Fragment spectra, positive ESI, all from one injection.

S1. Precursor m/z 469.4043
191.1792/100,
409.3817/83 <C30H49+ (C2H4O2 lost)>,
469.4033/72 <C32H53O2+ (precursor)>,
219.2095/52 <C16H27+>,
149.1319/30,
410.3856/25,
203.1797/25 <C15H23+>,
217.1953/22 <C16H25+>,
189.1637/20 <C14H21+>,
205.1955/20 <C15H25+>
ID: The ion is C32H53O2+. Class: Prenol lipids. Estimated probability 0.99. Elutes at 18.8 min.

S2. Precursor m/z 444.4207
409.3821/100 <C30H49+ (H2O + NH3 lost)>,
191.1788/49,
205.1944/39 <C15H25+>,
410.3851/37,
219.2098/28 <C16H27+>,
427.3925/28 <C30H51O+ (NH3 lost)>,
109.1010/23 <C8H13+>,
135.1163/19,
163.1471/18,
149.1318/17
ID: Likely formula C30H50O ([M+NH4]+, ion C30H54NO+). Estimated probability 0.75. Elutes at 18.1 min.
Candidates for C30H50O [M+NH4]+, with the chance of each: beta-amyrin, CC1(C)CCC2(C)CCC3(C)C(=CCC4C5(C)CCC(O)C(C)(C)C5CCC43C)C2C1 (0.22); CC(C)C1=C2CCC3(C)C(CCC4C5(C)CCC(O)C(C)(C)C5CCC43C)C2(C)CC1 (0.04); none of these (0.74)

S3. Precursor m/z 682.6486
409.3822/100 <C30H49+>,
191.1791/36,
410.3858/35,
109.1006/14 <C8H13+>,
411.3939/13,
205.1944/10 <C15H25+>,
137.1331/10,
217.1954/10 <C16H25+>,
203.1796/10 <C15H23+>,
149.1306/10
ID: Likely formula C46H80O2 ([M+NH4]+, ion C46H84NO2+). Estimated probability 0.93. Elutes at 19.1 min.

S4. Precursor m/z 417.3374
165.0538/100 <C9H9O3+>,
147.0440/62 <C9H7O2+>,
166.0578/13,
148.0470/6,
417.3359/6 <C27H45O3+ (precursor)>
ID: Likely formula C27H44O3 ([M+H]+, ion C27H45O3+). Class: Cinnamic acids and derivatives. Estimated probability 0.91. Elutes at 15.7 min.
Candidates for C27H44O3 [M+H]+, with the chance of each: Octadecyl cis-p-coumarate, CCCCCCCCCCCCCCCCCCOC(=O)C=Cc1ccc(O)cc1 (0.45); 3-(4-octadecoxyphenyl)prop-2-enoic acid, CCCCCCCCCCCCCCCCCCOc1ccc(C=CC(=O)O)cc1 (0.16); none of these (0.39)

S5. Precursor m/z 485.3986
425.3789/100 <C30H49O+ (C2H4O2 lost)>,
423.3247/58 <C29H43O2+ (C3H10O lost)>,
177.1631/42 <C13H21+>,
426.3810/34,
207.1025/29,
409.3807/22 <C30H49+ (C2H4O3 lost)>,
191.1784/21,
467.3860/18 <C32H51O2+ (H2O lost)>,
137.1336/17,
413.3759/16 <C29H49O+ (C3H4O2 lost)>
ID: The ion is C32H53O3+. Class: Prenol lipids. Estimated probability 0.98. Elutes at 16.1 min.
Candidates for C32H52O3 [M+H]+, with the chance of each: C=C(C)C1CCC2(CO)CCC3(C)C(CCC4C5(C)CCC(OC(C)=O)C(C)(C)C5CCC43C)C12 (0.14); Cerin acetate, CC(=O)OC1CC2C(C)(CCC3C2(C)CCC2(C)C4CC(C)(C)CCC4(C)CCC32C)C(C)C1=O (0.07); none of these (0.79)

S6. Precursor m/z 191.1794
191.1785/100,
121.1005/20,
95.0862/16 <C7H11+ (C7H12 lost)>,
135.1174/15,
109.1019/8 <C8H13+ (C6H10 lost)>,
107.0849/5 <C8H11+ (C6H12 lost)>,
149.1328/5,
136.1178/3,
93.0716/3,
97.1007/2 <C7H13+ (C7H10 lost)>
ID: The ion is C14H23+. Estimated probability 1.00. Elutes at 17.9 min.

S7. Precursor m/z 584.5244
311.2577/100 <C19H35O3+>,
313.2732/92 <C19H37O3+>,
549.4857/39 <C35H65O4+ (H2O + NH3 lost)>,
312.2608/21,
314.2769/17,
550.4882/14,
115.0750/13 <C6H11O2+>,
97.1010/7 <C7H13+>,
95.0849/5 <C7H11+>,
145.1233/4
ID: Head-group and chain ions give diacylglycerol: DG 16:0_16:1, C35H66O5, [M+NH4]+. Double-bond positions are not determined. Elutes at 19.5 min.

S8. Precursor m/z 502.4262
425.3782/100 <C30H49O+ (C2H7NO2 lost)>,
426.3811/30,
195.1750/21 <C13H23O+>,
177.1640/20 <C13H21+>,
407.3664/17 <C30H47+ (C2H9NO3 lost)>,
229.1942/13 <C17H25+>,
231.2102/13 <C17H27+>,
193.1602/9,
467.3899/8 <C32H51O2+ (H2O + NH3 lost)>,
502.4246/7 <C32H56NO3+ (precursor)>
ID: Likely formula C32H52O3 ([M+NH4]+, ion C32H56NO3+). Estimated probability 0.94. Elutes at 15.9 min.

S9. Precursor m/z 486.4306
409.3832/100 <C30H49+ (C2H7NO2 lost)>,
410.3872/33,
191.1794/18,
259.2406/12 <C19H31+>,
247.2417/10 <C18H31+>,
469.4028/8 <C32H53O2+ (NH3 lost)>,
163.1463/7,
205.1932/6,
177.1638/6 <C13H21+>,
257.2274/5 <C19H29+>
ID: Likely formula C32H52O2 ([M+NH4]+, ion C32H56NO2+). Class: Prenol lipids. Estimated probability 0.92. Elutes at 19.3 min.
Candidates for C32H52O2 [M+NH4]+, with the chance of each: lupeol acetate, C=C(C)C1CCC2(C)CCC3(C)C(CCC4C5(C)CCC(OC(C)=O)C(C)(C)C5CCC43C)C12 (0.19); taraxasterol acetate, C=C1CCC2(C)CCC3(C)C(CCC4C5(C)CCC(OC(C)=O)C(C)(C)C5CCC43C)C2C1C (0.12); Germanicol acetate, CC(=O)OC1CCC2(C)C(CCC3(C)C2CCC2C4=CC(C)(C)CCC4(C)CCC23C)C1(C)C (0.09); none of these (0.60)

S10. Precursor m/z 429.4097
429.4074/100 <C30H53O+ (precursor)>,
191.1793/35,
205.1945/35 <C15H25+>,
149.1321/32,
219.2100/31 <C16H27+>,
109.1010/30 <C8H13+>,
123.1161/24,
163.1468/23,
95.0856/23 <C7H11+>,
427.3913/22
ID: The ion is C30H53O+. Estimated probability 0.99. Elutes at 16.5 min.

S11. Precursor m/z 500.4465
423.3986/100 <C31H51+ (C2H7NO2 lost)>,
424.4022/38,
205.1946/35 <C15H25+>,
217.1933/14,
149.1316/12,
191.1791/11,
203.1805/11,
219.2099/10 <C16H27+>,
123.1164/9,
231.2112/9 <C17H27+>
ID: Likely formula C33H54O2 ([M+NH4]+, ion C33H58NO2+). Estimated probability 0.95. Elutes at 19.6 min.

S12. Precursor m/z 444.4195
369.3515/100 <C27H45+ (C3H9NO lost)>,
205.1941/70 <C15H25+>,
149.1320/67,
109.1010/54 <C8H13+>,
137.1322/50,
370.3543/37,
95.0854/36 <C7H11+>,
409.3817/35 <C30H49+ (H2O + NH3 lost)>,
163.1477/32,
259.2421/32 <C19H31+ (C11H23NO lost)>
ID: Likely formula C30H50O ([M+NH4]+, ion C30H54NO+). Estimated probability 0.92. Elutes at 15.8 min.
Candidates, with the chance of each: 2,3-Oxidosqualene, CC(C)=CCCC(C)=CCCC(C)=CCCC=C(C)CCC=C(C)CCC1OC1(C)C as [M+NH4]+ (0.18); C=CC(C)(O)CCC=C(C)CCC=C(C)CCC=C(C)CCC=C(C)CCC=C(C)C as [M+NH4]+ (0.04); 12-hydroxysqualene, CC(C)=CCCC(C)=CCCC(C)=CCC(O)C=C(C)CCC=C(C)CCC=C(C)C as [M+NH4]+ (0.03); CC(C)=CCCC(C)(O)C1CCC2(C)C1CCC1C3(C)CCC(N)C(C)(C)C3CCC12C as [M+H]+ (0.03); none of these (0.72)

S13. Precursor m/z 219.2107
219.2090/100 <C16H27+ (precursor)>,
109.1012/36 <C8H13+ (C8H14 lost)>,
163.1468/33,
149.1313/29,
135.1165/28,
123.1158/22,
137.1316/16,
95.0855/14 <C7H11+ (C9H16 lost)>,
121.1023/11,
107.0840/8
ID: The ion is C16H27+. Estimated probability 1.00. Elutes at 18.1 min.

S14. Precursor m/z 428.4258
137.1323/100,
109.1004/70 <C8H13+>,
123.1176/57,
95.0864/45,
149.1322/45,
177.1622/43,
81.0692/38 <C6H9+>,
205.1947/37 <C15H25+>,
411.4005/37,
261.2574/36 <C19H33+ (C11H21N lost)>
ID: The ion is C30H54N+. Estimated probability 0.99. Elutes at 20.0 min.

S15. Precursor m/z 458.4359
423.3961/100 <C31H51+ (H2O + NH3 lost)>,
109.1009/91 <C8H13+>,
95.0853/89 <C7H11+>,
149.1313/69,
259.2406/66 <C19H31+ (C12H25NO lost)>,
137.1327/63,
123.1157/56,
163.1479/55,
217.1927/50,
135.1162/47
ID: The ion is C31H56NO+. Estimated probability 0.99. Elutes at 16.4 min.

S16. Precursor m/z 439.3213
439.3208/100 <C29H43O3+ (precursor)>,
411.3239/20 <C28H43O2+ (CO lost)>,
149.1319/10,
121.1000/7,
109.1009/7 <C8H13+>,
421.3075/7 <C29H41O2+ (H2O lost)>,
412.3285/6,
289.1785/6 <C18H25O3+ (C11H18 lost)>,
123.1156/5,
245.1881/5
ID: The ion is C29H43O3+. Estimated probability 1.00. Elutes at 15.5 min.
Candidates for C29H42O3 [M+H]+, with the chance of each: CC(C)=CCCC(C)=CCCC(C)=CCCC1(C)CCc2c(C=O)c(O)c(C)c(C)c2O1 (0.17); CC(C)=CCCC(C)=CCCC(C)=CCCC1(C)CCc2c(C)c(OC=O)cc(C)c2O1 (0.03); CC(C)=CCCC(C)=CCCC(C)=CCCC1(C)CCc2c(C)c(O)c(C=O)c(C)c2O1 (0.03); none of these (0.77)

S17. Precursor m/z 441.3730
109.1008/100 <C8H13+>,
219.1741/72 <C15H23O+>,
137.0970/63,
135.1168/56,
193.1573/56 <C13H21O+>,
411.3617/56 <C29H47O+ (CH2O lost)>,
441.3747/56 <C30H49O2+ (precursor)>,
121.1005/49,
123.1152/49,
149.1314/48
ID: The ion is C30H49O2+. Class: Prenol lipids. Estimated probability 1.00. Elutes at 17.0 min.

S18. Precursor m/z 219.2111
219.2106/100 <C16H27+ (precursor)>,
123.1173/38,
149.1322/28,
109.1005/27 <C8H13+ (C8H14 lost)>,
163.1479/26,
95.0862/12 <C7H11+ (C9H16 lost)>,
135.1169/11,
121.0997/10,
111.1164/9 <C8H15+ (C8H12 lost)>,
107.0860/8 <C8H11+ (C8H16 lost)>
ID: The ion is C16H27+. Estimated probability 1.00. Elutes at 17.1 min.

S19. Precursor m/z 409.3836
409.3839/100 <C30H49+ (precursor)>,
205.1955/53 <C15H25+>,
191.1803/35,
109.1012/23 <C8H13+>,
203.1799/21 <C15H23+>,
231.2117/16 <C17H27+ (C13H22 lost)>,
95.0855/16 <C7H11+>,
217.1965/15,
149.1324/14,
137.1326/14
ID: The ion is C30H49+. Estimated probability 1.00. Elutes at 17.4 min.

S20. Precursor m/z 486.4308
409.3817/100 <C30H49+ (C2H7NO2 lost)>,
191.1788/49,
410.3847/32,
205.1947/17 <C15H25+>,
469.4074/13,
217.1978/12,
203.1784/11 <C15H23+>,
149.1322/11,
109.1012/10 <C8H13+>,
192.1831/8
ID: Likely formula C32H52O2 ([M+NH4]+, ion C32H56NO2+). Class: Prenol lipids. Estimated probability 0.93. Elutes at 15.6 min.
Candidates for C32H52O2 [M+NH4]+, with the chance of each: lupeol acetate, C=C(C)C1CCC2(C)CCC3(C)C(CCC4C5(C)CCC(OC(C)=O)C(C)(C)C5CCC43C)C12 (0.19); taraxasterol acetate, C=C1CCC2(C)CCC3(C)C(CCC4C5(C)CCC(OC(C)=O)C(C)(C)C5CCC43C)C2C1C (0.12); Germanicol acetate, CC(=O)OC1CCC2(C)C(CCC3(C)C2CCC2C4=CC(C)(C)CCC4(C)CCC23C)C1(C)C (0.09); none of these (0.60)

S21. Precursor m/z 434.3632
165.0546/100 <C9H9O3+>,
147.0435/36 <C9H7O2+>,
417.3357/28 <C27H45O3+ (NH3 lost)>,
166.0581/14,
418.3386/8
ID: The ion is C27H48NO3+. Estimated probability 1.00. Elutes at 15.8 min.

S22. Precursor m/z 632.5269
337.2727/100 <C21H37O3+>,
335.2572/99 <C21H35O3+>,
615.4973/25 <C39H67O5+ (NH3 lost)>,
336.2602/22,
338.2763/22,
597.4877/21 <C39H65O4+ (H2O + NH3 lost)>,
261.2201/21 <C18H29O+>,
447.4544/19 <C31H59O+ (C8H11NO4 lost)>,
598.4905/11,
616.4985/9
ID: Head-group and chain ions give diacylglycerol: DG 18:2_18:3, C39H66O5, [M+NH4]+. Elutes at 18.1 min.

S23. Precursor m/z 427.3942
205.1957/100 <C15H25+>,
427.3935/91 <C30H51O+ (precursor)>,
219.2103/65 <C16H27+>,
191.1791/64,
109.1008/54 <C8H13+>,
149.1322/44,
163.1477/43,
409.3805/39 <C30H49+ (H2O lost)>,
95.0849/38 <C7H11+>,
137.1324/34
ID: Likely formula C30H50O ([M+H]+, ion C30H51O+). Estimated probability 0.91. Elutes at 17.0 min.

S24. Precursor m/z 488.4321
135.0290/100 <C4H7O5+>,
247.1542/32 <C12H23O5+>,
113.1329/28 <C8H17+>,
89.0246/28,
359.2801/27 <C20H39O5+ (C8H19N lost)>,
471.4059/21 <C28H55O5+ (NH3 lost)>,
429.4079/18,
201.1497/9,
472.4122/8,
430.4128/7
ID: Likely formula C28H54O5 ([M+NH4]+, ion C28H58NO5+). Estimated probability 0.98. Elutes at 17.3 min.

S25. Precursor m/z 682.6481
409.3816/100 <C30H49+>,
191.1785/71,
411.3958/51 <C30H51+>,
410.3842/36,
203.1792/35 <C15H23+>,
109.1004/26 <C8H13+>,
163.1468/20,
149.1314/20,
205.1944/19 <C15H25+>,
217.1938/19 <C16H25+>
ID: Likely formula C46H80O2 ([M+NH4]+, ion C46H84NO2+). Estimated probability 0.91. Elutes at 17.9 min.

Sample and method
Source given for the study: eudicotyledons
MS platform: Maxis II q-TOF
Preparation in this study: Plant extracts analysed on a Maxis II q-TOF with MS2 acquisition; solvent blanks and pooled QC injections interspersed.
Title: Various plant parts
